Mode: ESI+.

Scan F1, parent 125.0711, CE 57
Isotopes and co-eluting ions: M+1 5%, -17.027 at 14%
84.0449 65 = C4H6NO+ (loss of C2H3N)
98.8960 7
107.0601 8 = C6H7N2+ (loss of H2O)
125.0712 100 = C6H9N2O+ (precursor)
Assignment: The ion is C6H9N2O+. Elutes at 3.6 min.

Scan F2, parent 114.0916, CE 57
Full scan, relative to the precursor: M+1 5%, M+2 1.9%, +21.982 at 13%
55.0186 3 = C3H3O+ (loss of C3H9N)
55.0549 3 = C4H7+ (loss of C2H5NO)
62.9796 2
68.0500 9 = C4H6N+ (loss of C2H6O)
69.0705 13 = C5H9+ (loss of CH3NO)
72.9376 9
79.0548 11 = C6H7+ (loss of H2O + NH3)
86.0607 4 = C4H8NO+ (loss of C2H4)
90.9482 5
96.0813 8 = C6H10N+ (loss of H2O)
97.0649 3 = C6H9O+ (loss of NH3)
114.0917 100 = C6H12NO+ (precursor)
Assignment: The ion is C6H12NO+. Elutes at 3.6 min.

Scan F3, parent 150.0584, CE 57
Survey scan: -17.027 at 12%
56.0501 100 = C3H6N+ (loss of C2H6O2S)
61.0113 68 = C2H5S+ (loss of C3H7NO2)
65.0391 11
87.0268 16 = C4H7S+ (loss of CH5NO2)
91.0549 10
102.0550 11 = C4H8NO2+ (loss of CH4S)
102.1413 10
104.0531 66 = C4H10NS+ (loss of CH2O2)
133.0318 50 = C5H9O2S+ (loss of NH3)
Assignment: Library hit: Methionine; C5H11NO2S; [M+H]+; CSCCC(N)C(=O)O. Class: Carboxylic acids and derivatives. Elutes at 3.6 min.

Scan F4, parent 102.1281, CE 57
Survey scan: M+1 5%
56.0502 15
58.0659 10 = C3H8N+ (loss of C3H8)
60.0450 19
60.0814 44 = C3H10N+ (loss of C3H6)
72.0817 7 = C4H10N+ (loss of C2H6)
74.0607 12
74.0972 8 = C4H12N+ (loss of C2H4)
102.1280 100 = C6H16N+ (precursor)
Assignment: The ion is C6H16N+. Class: Organonitrogen compounds. Elutes at 3.7 min.

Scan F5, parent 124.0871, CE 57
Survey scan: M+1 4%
80.9778 2
83.0609 16 = C4H7N2+ (loss of C2H3N)
96.0447 11
107.0600 3 = C6H7N2+ (loss of NH3)
124.0871 100 = C6H10N3+ (precursor)
Assignment: The ion is C6H10N3+. Elutes at 3.7 min.

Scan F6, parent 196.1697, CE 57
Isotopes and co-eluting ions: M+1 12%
55.0184 1 = C3H3O+
55.0548 5 = C4H7+
56.0500 1 = C3H6N+
67.0548 5 = C5H7+
69.0704 2 = C5H9+
70.0655 1 = C4H8N+
79.0546 2 = C6H7+
81.0703 5 = C6H9+
83.0858 1 = C6H11+
84.0449 3 = C4H6NO+
84.0810 1 = C5H10N+
91.0548 2 = C7H7+
93.0701 1 = C7H9+
95.0860 4 = C7H11+
97.0649 1 = C6H9O+ (loss of C6H13N)
119.0859 1 = C9H11+ (loss of C3H11NO)
149.1330 1 = C11H17+ (loss of CH5NO)
161.1325 1 = C12H17+ (loss of H2O + NH3)
178.1592 1 = C12H20N+ (loss of H2O)
196.1697 100 = C12H22NO+ (precursor)
Assignment: Likely formula C12H21NO ([M+H]+, ion C12H22NO+). Elutes at 3.7 min.
Structure candidates for C12H21NO [M+H]+, most likely first: 0.16 5-[(E)-oct-1-enyl]pyrrolidin-2-one, CCCCCCC=CC1CCC(=O)N1; 0.84 not listed

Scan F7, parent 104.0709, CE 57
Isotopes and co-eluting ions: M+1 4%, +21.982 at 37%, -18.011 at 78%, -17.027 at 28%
58.0657 81 = C3H8N+ (loss of CH2O2)
69.0342 41 = C4H5O+ (loss of H2O + NH3)
83.9912 10
86.0606 22 = C4H8NO+ (loss of H2O)
87.0444 100 = C4H7O2+ (loss of NH3)
104.0710 21 = C4H10NO2+ (precursor)
Assignment: Likely formula C4H9NO2 ([M+H]+, ion C4H10NO2+). Elutes at 3.7 min.
Structure candidates for C4H9NO2 [M+H]+, most likely first: 0.30 gamma-Aminobutyric acid, NCCCC(=O)O; 0.05 3-Aminobutanoic acid, CC(N)CC(=O)O; 0.05 3-(1-aminoethyl)oxiran-2-ol, CC(N)C1OC1O; 0.60 not listed

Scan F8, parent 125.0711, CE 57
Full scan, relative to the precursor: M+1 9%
84.0449 61 = C4H6NO+ (loss of C2H3N)
123.0765 5
125.0712 100 = C6H9N2O+ (precursor)
Assignment: The ion is C6H9N2O+. Elutes at 3.7 min.

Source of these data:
Instrument: Thermo Q Exactive HF hybrid Orbitrap
Run details: run type: blank
Study: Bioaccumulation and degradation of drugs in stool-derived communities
